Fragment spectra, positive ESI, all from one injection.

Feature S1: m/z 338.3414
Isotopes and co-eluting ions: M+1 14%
81.0702|10.3% [C6H9+] 83.0859|15.3% [C6H11+] 95.0858|12.4% [C7H11+] 97.1014|18.5% [C7H13+] 109.1014|9.4% [C8H13+] 111.1171|11.4% [C8H15+] 114.0912|7.2% [C6H12NO+] 121.1010|8.8% [C9H13+] 123.1169|7.3% [C9H15+] 135.1166|10.5% [C10H15+] 149.1322|10.0% [C11H17+] 303.3040|24.0% [C22H39+] 321.3145|26.5% [C22H41O+] 338.3411|100.0% [C22H44NO+ precursor]
Best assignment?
Ion C22H44NO+, likely [M+H]+ of C22H43NO; structure open. Class: Fatty Acyls. Observed at 858 s. Energy setting: 25.

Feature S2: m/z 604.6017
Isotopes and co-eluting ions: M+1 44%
224.2369|4.0% [C15H30N+] 236.2368|41.3% [C16H30N+] 250.2527|2.8% 252.2682|9.9% [C17H34N+] 254.2474|6.9% [C16H32NO+] 264.2680|100.0% [C18H34N+] 282.2784|15.4% [C18H36NO+] 340.3581|2.1% 574.5889|2.1% 586.5917|7.0% [C40H76NO+]
Which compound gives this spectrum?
The ion is C40H78NO2+. Class: Sphingolipids. Observed at 858 s. Energy setting: 25.

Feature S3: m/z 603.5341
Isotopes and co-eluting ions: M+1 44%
81.0704|13.5% [C6H9+] 83.0859|12.0% [C6H11+] 95.0858|15.9% [C7H11+] 97.1015|10.6% [C7H13+] 109.1012|10.5% [C8H13+] 111.1170|5.5% [C8H15+] 121.1011|8.5% [C9H13+] 123.1170|5.3% [C9H15+] 135.1167|7.4% [C10H15+] 247.2409|4.6% 252.2675|7.3% 253.2712|5.2% 265.2517|9.9% 603.5319|100.0% [C39H71O4+ precursor]
Best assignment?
The ion is C39H71O4+. Class: Glycerolipids. Observed at 859 s. Energy setting: 25.

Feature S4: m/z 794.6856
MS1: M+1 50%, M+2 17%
184.0730|4.8% 252.2682|8.6% [C17H34N+] 264.2680|100.0% [C18H34N+] 282.2787|7.5% [C18H36NO+] 368.3889|2.3% 614.6223|8.5% [C42H80NO+] 616.6378|5.2% [C42H82NO+] 632.6339|5.9% [C42H82NO2+] 670.6384|2.2% 794.6904|18.1% [C48H92NO7+ precursor]
Best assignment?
Ion C48H92NO7+, likely [M+H-H2O]+ of C48H93NO8; structure open. Class: Sphingolipids. Observed at 859 s. Energy setting: 25.

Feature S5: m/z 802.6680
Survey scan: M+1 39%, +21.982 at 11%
86.0968|3.0% 184.0729|100.0% [C5H15NO4P+] 661.6115|13.4% [C43H81O4+] 802.6723|5.7% [C46H93NO7P+ precursor]
What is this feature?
[M+H]+ of PC O-38:1, C46H92NO7P (rule-based lipid annotation). Sum composition; the individual chains are not resolved. Observed at 859 s. Energy setting: 25.

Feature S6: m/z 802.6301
86.0969|3.1% 184.0729|100.0% [C5H15NO4P+] 661.6118|13.4% [C43H81O4+]
Identity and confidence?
The ion is C45H89NO8P+. Class: Glycerophospholipids. Observed at 859 s. Energy setting: 25.

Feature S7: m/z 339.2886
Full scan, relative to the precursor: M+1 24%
81.0703|10.0% [C6H9+] 83.0860|13.2% [C6H11+] 95.0857|14.4% [C7H11+] 97.1014|11.3% [C7H13+] 109.1014|10.1% [C8H13+] 111.1168|5.2% [C8H15+] 121.1012|9.2% [C9H13+] 123.1165|4.4% [C9H15+] 135.1167|9.3% [C10H15+] 149.1323|5.7% [C11H17+] 265.2511|4.0% 304.3071|4.3% 322.3168|4.8% 339.2892|100.0% [C21H39O3+ precursor]
What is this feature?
Ion C21H39O3+, likely [M+H-H2O]+ of C21H40O4; structure open. Class: Glycerolipids. Observed at 859 s. Energy setting: 25.

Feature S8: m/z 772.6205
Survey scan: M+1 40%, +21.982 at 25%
86.0968|2.8% 184.0729|100.0% [C5H15NO4P+]
What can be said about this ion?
Lipid: PC O-36:2 (C44H86NO7P, [M+H]+). Observed at 859 s. Energy setting: 25.

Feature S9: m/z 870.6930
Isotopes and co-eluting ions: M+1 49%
86.0968|4.3% [C5H12N+] 184.0729|100.0% [C5H15NO4P+] 870.6915|8.1% [C50H97NO8P+ precursor]
Annotation?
Level 3: PC 42:2 | C50H96NO8P | [M+H]+. Observed at 860 s. Energy setting: 25.

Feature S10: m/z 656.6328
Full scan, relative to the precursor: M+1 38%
95.0858|3.4% 250.2521|10.6% [C17H32N+] 252.2683|4.1% [C17H34N+] 262.2523|100.0% [C18H32N+] 264.2681|44.3% [C18H34N+] 273.2559|3.8% 280.2626|16.1% 282.2789|7.8% [C18H36NO+] 290.2835|40.4% [C20H36N+] 292.2989|13.7% 308.2933|6.3% 383.3141|6.5% 439.3781|8.9% 638.6243|13.4% [C44H80NO+]
Which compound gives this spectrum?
The ion is C44H82NO2+. Observed at 860 s. Energy setting: 25.

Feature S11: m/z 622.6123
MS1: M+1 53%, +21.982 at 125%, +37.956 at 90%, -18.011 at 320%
95.0859|3.3% 109.1010|2.1% 236.2368|23.2% [C16H30N+] 250.2530|8.1% [C17H32N+] 252.2678|10.2% [C17H34N+] 254.2485|3.2% 264.2682|100.0% [C18H34N+] 268.2637|7.6% [C17H34NO+] 282.2788|14.2% [C18H36NO+] 286.2754|2.3% 340.3576|2.5% 586.5913|4.5% [C40H76NO+] 604.6031|20.6% [C40H78NO2+] 622.6163|33.5% [C40H80NO3+ precursor]
What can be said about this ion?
Level 3: Cer 18:1;O2/22:0 | C40H79NO3 | [M+H]+. Double-bond positions are not determined. Observed at 860 s. Energy setting: 25.

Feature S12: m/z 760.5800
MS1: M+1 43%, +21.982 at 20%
86.0968|3.0% 184.0729|100.0% [C5H15NO4P+] 760.5839|5.4% [C42H83NO8P+ precursor]
What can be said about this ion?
Ion C42H83NO8P+, likely [M+H]+ of C42H82NO8P; structure open. Class: Glycerophospholipids. Observed at 861 s. Energy setting: 25.

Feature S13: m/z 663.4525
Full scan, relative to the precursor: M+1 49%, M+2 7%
278.2838|8.7% 279.2870|6.2% 383.1412|2.1% [C22H24O4P+] 439.2025|18.3% [C26H32O4P+] 495.2648|100.0% [C30H40O4P+] 551.3273|76.1% [C34H48O4P+] 607.3899|47.9% [C38H56O4P+] 645.6401|3.1% 663.4529|13.2% [C42H64O4P+ precursor]
What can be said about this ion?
[M+H]+ of Tris(2,4-di-tert-butylphenyl)phosphate (C42H63O4P); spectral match. CC(C)(C)c1ccc(OP(=O)(Oc2ccc(C(C)(C)C)cc2C(C)(C)C)Oc2ccc(C(C)(C)C)cc2C(C)(C)C)c(C(C)(C)C)c1. Class: Organic phosphoric acids and derivatives. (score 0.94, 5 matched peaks). Observed at 861 s. Energy setting: 25.

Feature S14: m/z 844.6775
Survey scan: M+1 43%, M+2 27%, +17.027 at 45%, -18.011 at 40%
86.0968|3.8% 184.0729|100.0% [C5H15NO4P+] 185.0764|4.7% 844.6768|5.2% [C48H95NO8P+ precursor]
What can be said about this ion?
Level 3: PC 40:1 | C48H94NO8P | [M+H]+. Sum composition; the individual chains are not resolved. Observed at 861 s. Energy setting: 25.

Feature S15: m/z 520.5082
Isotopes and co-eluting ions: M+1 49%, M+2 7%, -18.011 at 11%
81.0704|4.7% [C6H9+] 83.0859|4.5% [C6H11+] 93.0699|3.3% 95.0857|5.5% [C7H11+] 97.1014|5.4% [C7H13+] 121.1009|6.8% [C9H13+] 135.1166|5.2% [C10H15+] 252.2679|6.7% [C17H34N+] 256.2625|4.8% 264.2680|75.1% [C18H34N+] 280.2629|31.6% [C18H34NO+] 282.2786|10.7% [C18H36NO+] 502.4971|100.0% [C34H64NO+] 520.5066|77.6% [C34H66NO2+ precursor]
Best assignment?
ceramide; Cer 18:1;O2/16:0; C34H67NO3; [M+H-H2O]+. Observed at 861 s. Energy setting: 25.

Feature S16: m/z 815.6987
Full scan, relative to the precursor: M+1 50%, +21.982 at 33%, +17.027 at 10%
86.0968|3.4% 184.0729|100.0% [C5H15NO4P+]
Annotation?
Lipid SM 42:1;O2 (C47H95N2O6P, [M+H]+); chains and positions are not fixed. Observed at 862 s. Energy setting: 25.

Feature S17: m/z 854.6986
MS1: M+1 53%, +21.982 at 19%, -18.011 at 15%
86.0968|4.5% [C5H12N+] 184.0729|100.0% [C5H15NO4P+] 671.6414|2.0% 795.6213|3.4% 854.7000|9.2% [C50H97NO7P+ precursor]
Identity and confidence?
ether phosphatidylcholine; PC O-42:3; C50H96NO7P; [M+H]+. Only the total of carbons and double bonds is known. Observed at 862 s. Energy setting: 25.

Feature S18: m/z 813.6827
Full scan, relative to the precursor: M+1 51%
86.0968|3.5% 184.0729|100.0% [C5H15NO4P+] 264.2681|8.3% [C18H34N+] 265.2716|4.9% 633.6364|2.1%
What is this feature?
SM 42:2;O2, C47H93N2O6P, [M+H]+; sphingomyelin by its class-specific fragments. Sum composition; the individual chains are not resolved. Observed at 862 s. Energy setting: 25.

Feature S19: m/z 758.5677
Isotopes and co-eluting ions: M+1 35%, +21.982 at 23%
86.0969|3.6% 184.0729|100.0% [C5H15NO4P+] 299.0611|3.8% 758.5572|6.3%
What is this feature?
Level 3: PC 34:2 | C42H80NO8P | [M+H]+. Sum composition; the individual chains are not resolved. Observed at 862 s. Energy setting: 25.

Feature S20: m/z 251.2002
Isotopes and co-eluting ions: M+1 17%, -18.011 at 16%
81.0703|9.3% [C6H9+] 93.0702|6.4% [C7H9+] 95.0857|11.1% [C7H11+] 107.0857|9.5% [C8H11+] 109.1012|7.4% [C8H13+] 113.0964|6.2% [C7H13O+] 119.0856|6.6% [C9H11+] 121.1012|11.8% [C9H13+] 133.1010|8.4% [C10H13+] 135.0803|9.2% [C9H11O+] 135.1165|6.8% [C10H15+] 215.1790|20.4% [C16H23+] 233.1895|22.3% [C16H25O+] 251.2000|100.0% [C16H27O2+ precursor]
Annotation?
The ion is C16H27O2+. Observed at 862 s. Energy setting: 25.

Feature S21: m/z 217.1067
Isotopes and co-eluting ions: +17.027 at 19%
80.9483|27.0% 83.0859|4.2% [C6H11+] 89.0600|5.6% [C4H9O2+] 90.9769|10.6% 101.0600|5.1% [C5H9O2+] 111.0441|28.5% [C6H7O2+] 129.0547|11.3% [C6H9O3+] 133.1009|4.2% 143.0701|4.9% [C7H11O3+] 147.1166|3.7% 155.0700|68.8% [C8H11O3+] 173.0806|63.6% [C8H13O4+] 199.0960|10.3% [C10H15O4+] 217.1062|100.0% [C10H17O5+ precursor]
Identity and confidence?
The ion is C10H17O5+. Observed at 862 s. Energy setting: 25.

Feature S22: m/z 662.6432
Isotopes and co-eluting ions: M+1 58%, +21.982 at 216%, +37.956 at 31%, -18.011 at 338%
95.0856|3.8% 264.2680|17.5% [C18H34N+] 266.2835|10.6% [C18H36N+] 278.2836|100.0% [C19H36N+] 282.2769|3.1% 292.2995|5.7% [C20H38N+] 293.3023|8.3% 296.2940|15.3% [C19H38NO+] 439.2020|8.7% 495.2649|48.8% 551.3276|37.3% 607.3903|27.9% 626.6221|5.6% [C43H80NO+] 644.6334|20.3% [C43H82NO2+]
What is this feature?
Ion C43H84NO3+, likely [M+H]+ of C43H83NO3; structure open. Class: Sphingolipids. Observed at 862 s. Energy setting: 25.

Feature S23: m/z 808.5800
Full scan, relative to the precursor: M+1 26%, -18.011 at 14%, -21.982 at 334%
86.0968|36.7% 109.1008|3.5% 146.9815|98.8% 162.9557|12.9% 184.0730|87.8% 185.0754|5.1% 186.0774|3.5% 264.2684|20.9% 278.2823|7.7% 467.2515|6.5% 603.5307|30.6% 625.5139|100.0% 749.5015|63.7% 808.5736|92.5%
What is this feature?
Unassigned. Observed at 862 s. Energy setting: 25.

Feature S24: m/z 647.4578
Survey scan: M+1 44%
147.1167|1.3% [C11H15+] 189.1634|0.7% [C14H21+] 264.2679|0.7% 278.2831|0.6% 279.2861|0.9% 280.2896|0.6% 291.1141|1.0% [C16H20O3P+] 347.1764|3.8% [C20H28O3P+] 385.2292|1.3% 403.2403|0.7% [C24H36O3P+] 441.2910|9.1% 591.3940|2.6% 629.6437|0.7% 647.4572|100.0% [C42H64O3P+ precursor]
Which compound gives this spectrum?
Ion C42H64O3P+, likely [M+H]+ of C42H63O3P; structure open. Class: Benzene and substituted derivatives. Observed at 863 s. Energy setting: 25.
Chance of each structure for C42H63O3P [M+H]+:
- Irgafos 168, CC(C)(C)c1ccc(OP(Oc2ccc(C(C)(C)C)cc2C(C)(C)C)Oc2ccc(C(C)(C)C)cc2C(C)(C)C)c(C(C)(C)C)c1, p=0.21
- tris(3,5-ditert-butylphenyl) phosphite, CC(C)(C)c1cc(OP(Oc2cc(C(C)(C)C)cc(C(C)(C)C)c2)Oc2cc(C(C)(C)C)cc(C(C)(C)C)c2)cc(C(C)(C)C)c1, p=0.03
- not listed, p=0.76

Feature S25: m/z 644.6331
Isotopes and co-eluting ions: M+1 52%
264.2679|10.7% [C18H34N+] 266.2837|9.5% [C18H36N+] 278.2835|100.0% [C19H36N+] 296.2941|16.2% [C19H38NO+] 626.6223|5.2% [C43H80NO+]
Best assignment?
Ion C43H82NO2+, likely [M+H-H2O]+ of C43H83NO3; structure open. Class: Sphingolipids. Observed at 863 s. Energy setting: 25.

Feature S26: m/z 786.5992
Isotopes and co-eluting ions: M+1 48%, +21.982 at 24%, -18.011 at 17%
86.0967|3.1% 184.0728|100.0% [C5H15NO4P+] 786.5959|5.3% [C44H85NO8P+ precursor]
Annotation?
The ion is C44H85NO8P+. Class: Glycerophospholipids. Observed at 863 s. Energy setting: 25.

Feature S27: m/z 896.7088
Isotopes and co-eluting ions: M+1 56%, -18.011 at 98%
86.0968|4.5% [C5H12N+] 162.9553|2.2% 184.0728|100.0% [C5H15NO4P+] 207.9977|2.5% 492.3696|2.4% 837.5923|3.4% 896.7106|9.1% [C52H99NO8P+ precursor]
Best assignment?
Level 3: PC 44:3 | C52H98NO8P | [M+H]+. Observed at 863 s. Energy setting: 25.

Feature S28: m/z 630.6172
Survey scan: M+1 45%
250.2523|9.8% [C17H32N+] 262.2522|100.0% [C18H32N+] 264.2680|17.2% [C18H34N+] 280.2631|16.1% [C18H34NO+] 282.2781|2.9% 368.3881|3.3% 612.6058|6.1% 630.6176|15.1% [C42H80NO2+ precursor]
Best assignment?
Ion C42H80NO2+, likely [M+H-H2O]+ of C42H81NO3; structure open. Class: Fatty Acyls. Observed at 864 s. Energy setting: 25.

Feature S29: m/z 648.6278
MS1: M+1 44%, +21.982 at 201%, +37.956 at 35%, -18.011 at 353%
250.2525|8.3% [C17H32N+] 262.2523|100.0% [C18H32N+] 264.2679|17.0% [C18H34N+] 280.2627|14.7% 282.2799|2.6% 368.3904|3.0% 441.2924|2.5% 442.2935|4.3% 612.6077|4.4% [C42H78NO+] 630.6178|17.0% [C42H80NO2+]
What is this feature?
Ion C42H82NO3+, likely [M+H]+ of C42H81NO3; structure open. Class: Fatty Acyls. Observed at 864 s. Energy setting: 25.

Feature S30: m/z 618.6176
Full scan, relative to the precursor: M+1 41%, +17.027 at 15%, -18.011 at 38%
95.0857|2.3% 250.2529|4.5% [C17H32N+] 252.2680|6.6% [C17H34N+] 264.2680|60.4% [C18H34N+] 266.2836|10.9% [C18H36N+] 278.2836|100.0% [C19H36N+] 282.2787|9.9% [C18H36NO+] 296.2939|16.0% 588.6036|2.7% 600.6050|11.3%
What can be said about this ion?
The ion is C41H80NO2+. Class: Sphingolipids. Observed at 864 s. Energy setting: 25.

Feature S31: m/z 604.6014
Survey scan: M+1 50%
81.0703|3.6% 83.0858|2.8% 95.0857|4.3% [C7H11+] 97.1014|2.8% 121.1012|3.0% 236.2366|20.6% [C16H30N+] 250.2537|2.6% 252.2682|10.7% [C17H34N+] 254.2477|3.1% 264.2679|100.0% [C18H34N+] 282.2785|15.9% [C18H36NO+] 340.3568|2.7% 586.5917|11.1% [C40H76NO+] 604.6080|13.5% [C40H78NO2+ precursor]
What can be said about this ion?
Lipid: Cer 18:1;O2/22:0 (C40H79NO3, [M+H-H2O]+). Double-bond positions are not determined. Observed at 865 s. Energy setting: 25.

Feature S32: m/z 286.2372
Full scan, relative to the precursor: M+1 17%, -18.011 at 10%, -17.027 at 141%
81.0701|5.0% [C6H9+] 95.0858|5.0% [C7H11+] 121.1011|5.4% [C9H13+] 123.1168|3.7% 135.1164|3.6% 141.1269|13.7% [C9H17O+] 155.1429|12.4% [C10H19O+] 205.1943|8.2% [C15H25+] 215.1792|8.2% [C16H23+] 223.2048|13.3% [C15H27O+] 226.1799|7.2% [C13H24NO2+] 233.1894|13.3% [C16H25O+] 251.2000|100.0% [C16H27O2+] 269.2105|78.6% [C16H29O3+]
Annotation?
Ion C16H32NO3+, likely [M+NH4]+ of C16H28O3; structure open. Observed at 865 s. Energy setting: 25.

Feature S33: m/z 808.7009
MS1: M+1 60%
86.0968|3.5% 146.9814|9.7% 184.0729|9.3% 252.2679|8.3% [C17H34N+] 264.2679|100.0% [C18H34N+] 278.2836|16.0% [C19H36N+] 282.2785|7.6% [C18H36NO+] 603.5302|2.6% 625.5143|8.8% 628.6377|11.0% [C43H82NO+] 630.6528|6.5% 646.6493|6.5% [C43H84NO2+] 749.5042|6.2% 808.6971|21.6% [C49H94NO7+ precursor]
What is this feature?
Ion C49H94NO7+, likely [M+H-H2O]+ of C49H95NO8; structure open. Observed at 866 s. Energy setting: 25.

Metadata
Species: Homo sapiens
Instrument: ABI Sciex 6600 TripleTOF
Sample metadata: material: Cultured cells; strain: PLC/PRF/5 (PLC) hepatocellular carcinoma cell line; genotype: circLARP2 knockout; chromatography: HILIC; ACQUITY UPLC BEH Amide (100 x 2.1mm,1.7um)
Dataset: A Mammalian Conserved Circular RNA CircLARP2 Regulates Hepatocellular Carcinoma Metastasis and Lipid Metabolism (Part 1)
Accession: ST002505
